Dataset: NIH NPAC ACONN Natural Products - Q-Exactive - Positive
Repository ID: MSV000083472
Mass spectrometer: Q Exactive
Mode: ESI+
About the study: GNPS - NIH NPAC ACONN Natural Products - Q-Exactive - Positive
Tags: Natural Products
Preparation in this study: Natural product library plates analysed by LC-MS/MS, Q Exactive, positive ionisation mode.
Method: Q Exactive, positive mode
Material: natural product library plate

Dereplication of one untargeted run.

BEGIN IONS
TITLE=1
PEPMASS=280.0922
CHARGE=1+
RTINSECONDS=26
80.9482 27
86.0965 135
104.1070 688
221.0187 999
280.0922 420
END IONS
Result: Best structure, with high confidence: Glycero-3-phosphocholine, C[N+](C)(C)CCOP(=O)([O-])OCC(O)CO (C8H20NO6P, [M+Na]+). Class: Glycerophospholipids.
Fragment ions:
- 280.0922 C8H20NNaO6P+ (precursor)
- 221.0187 C5H11NaO6P+ (piece *CCOP(=O)([O-])OCC(O)CO)
- 104.1070 C5H14NO+ choline
- 86.0965 C5H12N+ (loss of C3H8NaO6P)
Possible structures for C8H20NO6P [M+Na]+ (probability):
- Glycero-3-phosphocholine, C[N+](C)(C)CCOP(=O)([O-])OCC(O)CO (0.98)
- other (0.02)

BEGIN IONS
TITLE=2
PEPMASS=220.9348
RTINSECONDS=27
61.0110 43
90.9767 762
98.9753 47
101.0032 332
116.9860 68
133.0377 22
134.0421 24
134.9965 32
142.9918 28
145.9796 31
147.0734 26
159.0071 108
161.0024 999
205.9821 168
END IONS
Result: No confident match or formula.

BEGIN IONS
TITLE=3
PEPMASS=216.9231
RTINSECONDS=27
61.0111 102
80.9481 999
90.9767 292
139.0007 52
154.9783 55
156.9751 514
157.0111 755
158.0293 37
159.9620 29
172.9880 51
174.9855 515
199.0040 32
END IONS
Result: Unassigned.

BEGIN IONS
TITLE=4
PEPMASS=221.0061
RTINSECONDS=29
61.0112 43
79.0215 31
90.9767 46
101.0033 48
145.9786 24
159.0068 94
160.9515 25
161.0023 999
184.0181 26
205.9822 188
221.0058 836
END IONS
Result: No confident match or formula.

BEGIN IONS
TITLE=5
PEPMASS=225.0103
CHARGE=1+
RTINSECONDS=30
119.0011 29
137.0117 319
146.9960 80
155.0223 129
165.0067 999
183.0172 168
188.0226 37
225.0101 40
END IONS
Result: Tentative composition C7H10KN2O2S+.
Fragment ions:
- 225.0101 C7H10KN2O2S+ (precursor)
- 165.0067 C5H6KN2O2+ (loss of C2H4S)
- 155.0223 C4H8KN2O2+ (loss of C3H2S)
- 146.9960 C5H4KN2O+ (loss of C2H6OS)
- 137.0117 C4H6KN2O+ (loss of C3H4OS)

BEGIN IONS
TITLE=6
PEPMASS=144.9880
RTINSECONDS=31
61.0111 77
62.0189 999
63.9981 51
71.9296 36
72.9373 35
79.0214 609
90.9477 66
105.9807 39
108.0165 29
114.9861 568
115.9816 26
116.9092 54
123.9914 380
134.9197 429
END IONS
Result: Not annotated.

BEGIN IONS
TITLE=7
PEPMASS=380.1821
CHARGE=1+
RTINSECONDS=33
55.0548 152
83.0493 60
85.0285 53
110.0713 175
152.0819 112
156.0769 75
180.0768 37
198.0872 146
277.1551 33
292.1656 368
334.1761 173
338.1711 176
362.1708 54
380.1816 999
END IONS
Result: Likely formula C18H25N3O6 ([M+H]+, ion C18H26N3O6+). Class: Carboxylic acids and derivatives.
Fragment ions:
- 380.1816 C18H26N3O6+ (precursor)
- 362.1708 C18H24N3O5+ (loss of H2O)
- 338.1711 C16H24N3O5+ (loss of C2H2O)
- 334.1761 C17H24N3O4+ (loss of CH2O2)
- 292.1656 C15H22N3O3+ (loss of C3H4O3)
- 277.1551 C15H21N2O3+ (loss of C3H5NO3)
- 198.0872 C8H12N3O3+ (loss of C10H14O3)
- 180.0768 C8H10N3O2+
- 156.0769 C6H10N3O2+
- 152.0819 C7H10N3O+
- 110.0713 C5H8N3+
- 85.0285 C4H5O2+
- 83.0493 C5H7O+
- 55.0548 C4H7+

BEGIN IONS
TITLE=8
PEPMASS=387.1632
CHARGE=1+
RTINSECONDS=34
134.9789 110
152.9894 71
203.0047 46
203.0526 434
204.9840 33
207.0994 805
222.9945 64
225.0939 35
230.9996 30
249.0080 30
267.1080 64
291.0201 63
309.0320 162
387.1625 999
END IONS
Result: Not annotated.

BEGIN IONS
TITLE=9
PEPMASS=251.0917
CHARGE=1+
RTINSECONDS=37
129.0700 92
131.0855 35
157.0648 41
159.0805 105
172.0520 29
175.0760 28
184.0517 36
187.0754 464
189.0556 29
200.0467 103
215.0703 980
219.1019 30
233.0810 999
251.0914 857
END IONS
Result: Likely formula C13H14O5 ([M+H]+, ion C13H15O5+).
Fragment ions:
- 251.0914 C13H15O5+ (precursor)
- 233.0810 C13H13O4+ (loss of H2O)
- 215.0703 C13H11O3+ (loss of 2 H2O)
- 200.0467 C12H8O3+•
- 187.0754 C12H11O2+ (loss of CH2O2 + H2O)
- 159.0805 C11H11O+ (loss of C2H4O4)
- 157.0648 C11H9O+ (loss of C2H6O4)
- 129.0700 C10H9+ (loss of C3H6O5)

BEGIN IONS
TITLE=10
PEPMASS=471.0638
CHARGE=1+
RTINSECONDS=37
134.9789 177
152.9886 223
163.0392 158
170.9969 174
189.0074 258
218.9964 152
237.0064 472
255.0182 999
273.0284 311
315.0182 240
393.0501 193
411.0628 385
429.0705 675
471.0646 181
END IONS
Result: No confident match or formula.

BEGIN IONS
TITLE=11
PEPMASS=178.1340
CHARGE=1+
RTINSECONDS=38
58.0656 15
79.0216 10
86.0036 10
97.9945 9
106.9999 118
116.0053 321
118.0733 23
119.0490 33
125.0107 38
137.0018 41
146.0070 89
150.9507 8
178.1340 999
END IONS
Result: No annotation.

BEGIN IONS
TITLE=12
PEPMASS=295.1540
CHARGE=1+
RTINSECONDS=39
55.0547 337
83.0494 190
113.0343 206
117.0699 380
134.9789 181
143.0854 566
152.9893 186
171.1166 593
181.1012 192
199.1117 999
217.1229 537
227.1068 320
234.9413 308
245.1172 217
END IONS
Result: Composition C16H23O5+; not identified further. Class: Prenol lipids.
Fragment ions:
- 245.1172 C15H17O3+ (loss of CH6O2)
- 227.1068 C15H15O2+ (loss of CH8O3)
- 217.1229 C14H17O2+ (loss of C2H6O3)
- 199.1117 C14H15O+ (loss of C2H8O4)
- 181.1012 C14H13+ (loss of C2H10O5)
- 171.1166 C13H15+ (loss of C3H8O5)
- 143.0854 C11H11+ (loss of C5H12O5)
- 117.0699 C9H9+ (loss of C7H14O5)
- 83.0494 C5H7O+
- 55.0547 C4H7+

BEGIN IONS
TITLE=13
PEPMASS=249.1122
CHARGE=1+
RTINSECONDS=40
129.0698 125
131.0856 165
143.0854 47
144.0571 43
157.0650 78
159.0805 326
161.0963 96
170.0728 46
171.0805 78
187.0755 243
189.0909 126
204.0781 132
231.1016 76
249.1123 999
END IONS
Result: Composition C14H17O4+; not identified further.
Fragment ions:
- 249.1123 C14H17O4+ (precursor)
- 231.1016 C14H15O3+ (loss of H2O)
- 204.0781 C12H12O3+•
- 189.0909 C12H13O2+ (loss of C2H4O2)
- 187.0755 C12H11O2+ (loss of C2H6O2)
- 171.0805 C12H11O+ (loss of C2H6O3)
- 170.0728 C12H10O+•
- 161.0963 C11H13O+ (loss of C3H4O3)
- 159.0805 C11H11O+ (loss of C3H6O3)
- 157.0650 C11H9O+ (loss of C3H8O3)
- 144.0571 C10H8O+•
- 143.0854 C11H11+ (loss of C3H6O4)
- 131.0856 C10H11+ (loss of C4H6O4)
- 129.0698 C10H9+ (loss of C4H8O4)

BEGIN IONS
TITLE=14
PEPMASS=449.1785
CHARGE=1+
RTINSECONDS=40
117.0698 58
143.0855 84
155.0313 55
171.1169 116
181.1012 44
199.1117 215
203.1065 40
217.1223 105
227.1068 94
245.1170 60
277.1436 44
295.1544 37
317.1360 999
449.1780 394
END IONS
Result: Likely formula C21H30O9 ([M+Na]+, ion C21H30NaO9+). Class: Prenol lipids.
Fragment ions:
- 449.1780 C21H30NaO9+ (precursor)
- 317.1360 C16H22NaO5+ (loss of C5H8O4)
- 277.1436 C16H21O4+ (loss of C5H9NaO5)
- 245.1170 C15H17O3+
- 227.1068 C15H15O2+
- 217.1223 C14H17O2+
- 203.1065 C13H15O2+
- 199.1117 C14H15O+
- 181.1012 C14H13+
- 171.1169 C13H15+
- 155.0313 C5H8NaO4+
- 143.0855 C11H11+
- 117.0698 C9H9+
Possible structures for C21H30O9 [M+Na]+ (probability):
- C=C(C(=O)OC1CC2(C)C(O)CCC(C=O)C2C(O)C1C(=C)C(=O)OC)C(O)CO (0.30)
- C=C(C(=O)OC1CC(C)(C(=C)O)C(C(=C)CO)C(O)C1C(=C)C(=O)OC)C(O)CO (0.05)
- other (0.65)

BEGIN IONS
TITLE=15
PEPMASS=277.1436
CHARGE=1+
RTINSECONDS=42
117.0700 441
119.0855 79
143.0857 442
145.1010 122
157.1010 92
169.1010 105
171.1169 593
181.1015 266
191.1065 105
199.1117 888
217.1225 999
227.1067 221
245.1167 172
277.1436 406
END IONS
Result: Composition C16H21O4+; not identified further.
Fragment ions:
- 277.1436 C16H21O4+ (precursor)
- 245.1167 C15H17O3+ (loss of CH4O)
- 227.1067 C15H15O2+ (loss of CH6O2)
- 217.1225 C14H17O2+ (loss of C2H4O2)
- 199.1117 C14H15O+ (loss of C2H6O3)
- 191.1065 C12H15O2+ (loss of C4H6O2)
- 181.1015 C14H13+ (loss of C2H8O4)
- 171.1169 C13H15+ (loss of C3H6O4)
- 169.1010 C13H13+ (loss of C3H8O4)
- 157.1010 C12H13+ (loss of C4H8O4)
- 145.1010 C11H13+ (loss of C5H8O4)
- 143.0857 C11H11+ (loss of C5H10O4)
- 119.0855 C9H11+ (loss of C7H10O4)
- 117.0700 C9H9+ (loss of C7H12O4)

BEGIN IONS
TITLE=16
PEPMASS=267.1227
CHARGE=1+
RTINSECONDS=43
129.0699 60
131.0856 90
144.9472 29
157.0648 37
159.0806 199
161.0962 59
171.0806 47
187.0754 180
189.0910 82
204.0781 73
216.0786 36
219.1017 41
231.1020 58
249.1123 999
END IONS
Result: Likely formula C14H18O5 ([M+H]+, ion C14H19O5+).
Fragment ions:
- 249.1123 C14H17O4+ (loss of H2O)
- 231.1020 C14H15O3+ (loss of 2 H2O)
- 219.1017 C13H15O3+ (loss of CH4O2)
- 189.0910 C12H13O2+ (loss of C2H6O3)
- 187.0754 C12H11O2+ (loss of C2H8O3)
- 171.0806 C12H11O+ (loss of C2H8O4)
- 161.0962 C11H13O+ (loss of C3H6O4)
- 159.0806 C11H11O+ (loss of C3H8O4)
- 131.0856 C10H11+ (loss of C4H8O5)
- 129.0699 C10H9+ (loss of C4H10O5)

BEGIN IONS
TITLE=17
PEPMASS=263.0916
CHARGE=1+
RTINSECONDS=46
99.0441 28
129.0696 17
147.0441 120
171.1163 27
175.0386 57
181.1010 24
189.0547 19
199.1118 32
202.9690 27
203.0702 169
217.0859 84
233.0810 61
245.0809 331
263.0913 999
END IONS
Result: Likely formula C14H14O5 ([M+H]+, ion C14H15O5+).
Fragment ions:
- 263.0913 C14H15O5+ (precursor)
- 245.0809 C14H13O4+ (loss of H2O)
- 233.0810 C13H13O4+ (loss of CH2O)
- 217.0859 C13H13O3+ (loss of CH2O2)
- 203.0702 C12H11O3+ (loss of C2H4O2)
- 189.0547 C11H9O3+ (loss of C3H6O2)
- 175.0386 C10H7O3+ (loss of C4H8O2)
- 147.0441 C9H7O2+ (loss of C5H8O3)
- 129.0696 C10H9+ (loss of C4H6O5)
- 99.0441 C5H7O2+ (loss of C9H8O3)

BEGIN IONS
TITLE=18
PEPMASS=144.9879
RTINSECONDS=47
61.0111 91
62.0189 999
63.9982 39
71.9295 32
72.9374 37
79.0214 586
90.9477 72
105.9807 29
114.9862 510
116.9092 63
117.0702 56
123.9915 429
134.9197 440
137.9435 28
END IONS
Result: Not annotated.

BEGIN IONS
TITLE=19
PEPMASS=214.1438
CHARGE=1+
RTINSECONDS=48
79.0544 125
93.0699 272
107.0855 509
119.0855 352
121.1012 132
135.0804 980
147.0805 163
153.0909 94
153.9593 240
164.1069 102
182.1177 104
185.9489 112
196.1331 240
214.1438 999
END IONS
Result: Composition C11H20NO3+; not identified further.
Fragment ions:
- 214.1438 C11H20NO3+ (precursor)
- 196.1331 C11H18NO2+ (loss of H2O)
- 182.1177 C10H16NO2+ (loss of CH4O)
- 164.1069 C10H14NO+ (loss of CH6O2)
- 153.0909 C9H13O2+ (loss of C2H7NO)
- 147.0805 C10H11O+ (loss of CH9NO2)
- 135.0804 C9H11O+ (loss of C2H9NO2)
- 121.1012 C9H13+ (loss of C2H7NO3)
- 119.0855 C9H11+ (loss of C2H9NO3)
- 107.0855 C8H11+ (loss of C3H9NO3)
- 93.0699 C7H9+ (loss of C4H11NO3)
- 79.0544 C6H7+ (loss of C5H13NO3)

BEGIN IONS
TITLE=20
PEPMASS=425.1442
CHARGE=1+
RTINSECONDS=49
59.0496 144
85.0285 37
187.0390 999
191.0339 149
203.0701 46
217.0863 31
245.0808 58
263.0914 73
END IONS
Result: Likely formula C20H24O10 ([M+H]+, ion C20H25O10+). Class: Coumarins and derivatives.
Fragment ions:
- 263.0914 C14H15O5+ (loss of C6H10O5)
- 245.0808 C14H13O4+ (loss of C6H12O6)
- 203.0701 C12H11O3+
- 191.0339 C10H7O4+
- 187.0390 C11H7O3+
- 59.0496 C3H7O+
Possible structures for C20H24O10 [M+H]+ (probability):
- Apterin, CC(C)(OC1OC(CO)C(O)C(O)C1O)C1Oc2ccc3ccc(=O)oc3c2C1O (0.21)
- Smyrindioloside, CC(C)(OC1OC(CO)C(O)C(O)C1O)C1Oc2cc3oc(=O)ccc3cc2C1O (0.16)
- CC(C)(O)C1Oc2cc3oc(=O)ccc3cc2C1OC1OC(CO)C(O)C(O)C1O (0.15)
- CC(C)(O)C1Oc2ccc3ccc(=O)oc3c2C1OC1OC(CO)C(O)C(O)C1O (in silico) (0.03)
- other (0.45)

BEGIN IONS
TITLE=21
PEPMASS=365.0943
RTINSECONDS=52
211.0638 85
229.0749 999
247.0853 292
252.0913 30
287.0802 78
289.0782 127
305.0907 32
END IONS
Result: No confident match or formula.

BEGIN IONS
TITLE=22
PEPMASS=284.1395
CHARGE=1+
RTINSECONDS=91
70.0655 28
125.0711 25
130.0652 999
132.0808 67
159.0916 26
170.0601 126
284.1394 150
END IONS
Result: Neutral formula C16H17N3O2 ([M+H]+); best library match cyclo(L-Trp-L-Pro), SMILES O=C1NC(Cc2c[nH]c3ccccc23)C(=O)N2CCCC12. Regioisomers cannot be ruled out by MS2. Compound class: Carboxylic acids and derivatives.
Fragment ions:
- 284.1394 C16H18N3O2+ (precursor)
- 170.0601 C11H8NO+ (loss of C5H10N2O)
- 159.0916 C10H11N2+ tryptophan immonium
- 132.0808 C9H10N+ (piece *Cc1c[nH]c2ccccc12)
- 130.0652 C9H8N+ indolylmethyl (quinolinium)
- 125.0711 C6H9N2O+ (loss of C10H9NO)
- 70.0655 C4H8N+ pyrrolinium (proline/pyrrolidine immonium)

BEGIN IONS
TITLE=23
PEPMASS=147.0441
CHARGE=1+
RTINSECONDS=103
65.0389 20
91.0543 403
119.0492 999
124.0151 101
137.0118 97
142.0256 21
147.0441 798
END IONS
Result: Composition C9H7O2+; not identified further.
Fragment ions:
- 147.0441 C9H7O2+ (precursor)
- 119.0492 C8H7O+ (loss of CO)
- 91.0543 C7H7+ (loss of C2O2)

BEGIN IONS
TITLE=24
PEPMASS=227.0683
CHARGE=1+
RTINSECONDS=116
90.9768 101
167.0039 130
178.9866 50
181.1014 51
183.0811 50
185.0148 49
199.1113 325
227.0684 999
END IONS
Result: No annotation.

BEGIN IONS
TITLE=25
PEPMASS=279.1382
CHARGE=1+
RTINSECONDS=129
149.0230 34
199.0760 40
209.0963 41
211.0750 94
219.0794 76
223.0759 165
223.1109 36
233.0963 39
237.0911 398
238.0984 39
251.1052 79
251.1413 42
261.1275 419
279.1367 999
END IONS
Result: Tentative composition C19H19O2+. Another ion of the same compound would help confirm this.
Fragment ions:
- 279.1367 C19H19O2+ (precursor)
- 261.1275 C19H17O+ (loss of H2O)
- 237.0911 C16H13O2+ (loss of C3H6)
- 233.0963 C17H13O+ (loss of C2H6O)
- 223.1109 C16H15O+ (loss of C3H4O)
- 223.0759 C15H11O2+ (loss of C4H8)
- 211.0750 C14H11O2+ (loss of C5H8)
- 209.0963 C15H13O+ (loss of C4H6O)
- 199.0760 C13H11O2+ (loss of C6H8)

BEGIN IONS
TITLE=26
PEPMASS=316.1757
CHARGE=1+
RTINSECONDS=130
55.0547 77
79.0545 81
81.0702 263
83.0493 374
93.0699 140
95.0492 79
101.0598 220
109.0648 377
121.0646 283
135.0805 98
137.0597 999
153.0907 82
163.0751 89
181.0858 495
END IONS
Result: Level 2: [2-[(E)-3,4-dihydroxypent-1-enyl]-6-oxooxan-3-yl] (E)-2-methylbut-2-enoate | C15H22O6 | [M+NH4]+ | CC=C(C)C(=O)OC1CCC(=O)OC1C=CC(O)C(C)O.
Fragment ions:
- 181.0858 C10H13O3+ (loss of C5H13NO3)
- 163.0751 C10H11O2+ (loss of C5H15NO4)
- 153.0907 C9H13O2+ (loss of C6H13NO4)
- 137.0597 C8H9O2+ (loss of C7H17NO4)
- 135.0805 C9H11O+ (loss of C6H15NO5)
- 121.0646 C8H9O+ (loss of C7H17NO5)
- 109.0648 C7H9O+
- 101.0598 C5H9O2+
- 95.0492 C6H7O+
- 93.0699 C7H9+
- 83.0493 C5H7O+ (piece *C(=O)C(C)=CC)
- 81.0702 C6H9+
- 79.0545 C6H7+
- 55.0547 C4H7+ (piece *C(C)=CC)

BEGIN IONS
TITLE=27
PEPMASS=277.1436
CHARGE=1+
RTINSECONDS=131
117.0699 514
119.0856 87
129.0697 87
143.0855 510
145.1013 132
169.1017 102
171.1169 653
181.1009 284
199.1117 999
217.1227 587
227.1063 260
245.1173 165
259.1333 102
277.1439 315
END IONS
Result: Composition C16H21O4+; not identified further.
Fragment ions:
- 277.1439 C16H21O4+ (precursor)
- 259.1333 C16H19O3+ (loss of H2O)
- 245.1173 C15H17O3+ (loss of CH4O)
- 227.1063 C15H15O2+ (loss of CH6O2)
- 217.1227 C14H17O2+ (loss of C2H4O2)
- 199.1117 C14H15O+ (loss of C2H6O3)
- 181.1009 C14H13+ (loss of C2H8O4)
- 171.1169 C13H15+ (loss of C3H6O4)
- 169.1017 C13H13+ (loss of C3H8O4)
- 145.1013 C11H13+ (loss of C5H8O4)
- 143.0855 C11H11+ (loss of C5H10O4)
- 129.0697 C10H9+ (loss of C6H12O4)
- 119.0856 C9H11+ (loss of C7H10O4)
- 117.0699 C9H9+ (loss of C7H12O4)

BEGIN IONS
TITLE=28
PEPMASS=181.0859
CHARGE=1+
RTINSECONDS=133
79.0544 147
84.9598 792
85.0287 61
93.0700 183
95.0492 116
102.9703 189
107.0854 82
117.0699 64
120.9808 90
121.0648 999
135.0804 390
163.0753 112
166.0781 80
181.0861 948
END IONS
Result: Composition C10H13O3+; not identified further.
Fragment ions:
- 181.0861 C10H13O3+ (precursor)
- 163.0753 C10H11O2+ (loss of H2O)
- 135.0804 C9H11O+ (loss of CH2O2)
- 121.0648 C8H9O+ (loss of C2H4O2)
- 117.0699 C9H9+ (loss of CH2O2 + H2O)
- 107.0854 C8H11+ (loss of C2H2O3)
- 95.0492 C6H7O+ (loss of C4H6O2)
- 93.0700 C7H9+ (loss of C3H4O3)
- 85.0287 C4H5O2+ (loss of C6H8O)
- 79.0544 C6H7+ (loss of C4H6O3)

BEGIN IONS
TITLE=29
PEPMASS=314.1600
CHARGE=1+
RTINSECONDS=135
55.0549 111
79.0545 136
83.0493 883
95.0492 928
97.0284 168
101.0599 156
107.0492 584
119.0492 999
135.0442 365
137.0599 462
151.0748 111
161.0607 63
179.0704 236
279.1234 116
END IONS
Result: Likely formula C15H20O6 ([M+NH4]+, ion C15H24NO6+). Class: Pyrans.
Fragment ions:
- 279.1234 C15H19O5+ (loss of H2O + NH3)
- 179.0704 C10H11O3+ (loss of C5H13NO3)
- 161.0607 C10H9O2+ (loss of C5H15NO4)
- 151.0748 C9H11O2+ (loss of C6H13NO4)
- 137.0599 C8H9O2+ (loss of C7H15NO4)
- 135.0442 C8H7O2+ (loss of C7H17NO4)
- 119.0492 C8H7O+ (loss of C7H17NO5)
- 107.0492 C7H7O+
- 101.0599 C5H9O2+
- 97.0284 C5H5O2+
- 95.0492 C6H7O+
- 83.0493 C5H7O+
- 79.0545 C6H7+
- 55.0549 C4H7+
Possible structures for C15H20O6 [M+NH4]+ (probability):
- Phomopsolid B, CC=C(C)C(=O)OC1C=CC(=O)OC1C=CC(O)C(C)O (0.45)
- other (0.55)

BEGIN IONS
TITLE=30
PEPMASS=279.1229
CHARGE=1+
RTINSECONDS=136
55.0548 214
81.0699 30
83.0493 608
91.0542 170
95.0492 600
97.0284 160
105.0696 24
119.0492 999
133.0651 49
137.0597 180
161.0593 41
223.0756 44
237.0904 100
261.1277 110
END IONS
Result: Composition C15H19O5+; not identified further. Class: Pyrans.
Fragment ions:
- 161.0593 C10H9O2+ (loss of C5H10O3)
- 137.0597 C8H9O2+ (loss of C7H10O3)
- 133.0651 C9H9O+ (loss of C6H10O4)
- 119.0492 C8H7O+ (loss of C7H12O4)
- 97.0284 C5H5O2+ (loss of C10H14O3)
- 95.0492 C6H7O+ (loss of C9H12O4)
- 91.0542 C7H7+ (loss of C8H12O5)
- 83.0493 C5H7O+ (loss of C10H12O4)
- 55.0548 C4H7+
Possible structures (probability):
- Phomopsolid B, CC=C(C)C(=O)OC1C=CC(=O)OC1C=CC(O)C(C)O as [M+H-H2O]+ (0.30)
- CC=C(C)C(=O)OC1C=CC(=O)OC1C=CCC(C)=O as [M+H]+ (in silico) (0.05)
- other (0.65)

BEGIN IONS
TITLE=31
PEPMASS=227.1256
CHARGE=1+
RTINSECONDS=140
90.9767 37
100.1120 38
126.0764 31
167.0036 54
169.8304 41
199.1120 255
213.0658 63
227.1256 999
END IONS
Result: Unassigned.

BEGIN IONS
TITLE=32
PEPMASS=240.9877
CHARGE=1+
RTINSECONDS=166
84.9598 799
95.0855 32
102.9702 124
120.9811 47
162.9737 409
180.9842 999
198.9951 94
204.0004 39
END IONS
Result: Unknown.

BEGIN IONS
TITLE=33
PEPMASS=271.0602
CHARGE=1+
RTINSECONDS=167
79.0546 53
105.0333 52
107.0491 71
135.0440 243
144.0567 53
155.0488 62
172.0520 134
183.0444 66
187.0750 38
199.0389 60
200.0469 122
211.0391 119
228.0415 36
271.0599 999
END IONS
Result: Composition C15H11O5+; not identified further.
Fragment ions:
- 271.0599 C15H11O5+ (precursor)
- 228.0415 C13H8O4+•
- 211.0391 C13H7O3+ (loss of C2H4O2)
- 200.0469 C12H8O3+•
- 199.0389 C12H7O3+ (loss of C3H4O2)
- 187.0750 C12H11O2+ (loss of C3O3)
- 183.0444 C12H7O2+ (loss of C3H4O3)
- 172.0520 C11H8O2+•
- 155.0488 C11H7O+ (loss of C4H4O4)
- 144.0567 C10H8O+•
- 135.0440 C8H7O2+ (loss of C7H4O3)
- 107.0491 C7H7O+ (loss of C8H4O4)
- 105.0333 C7H5O+ (loss of C8H6O4)
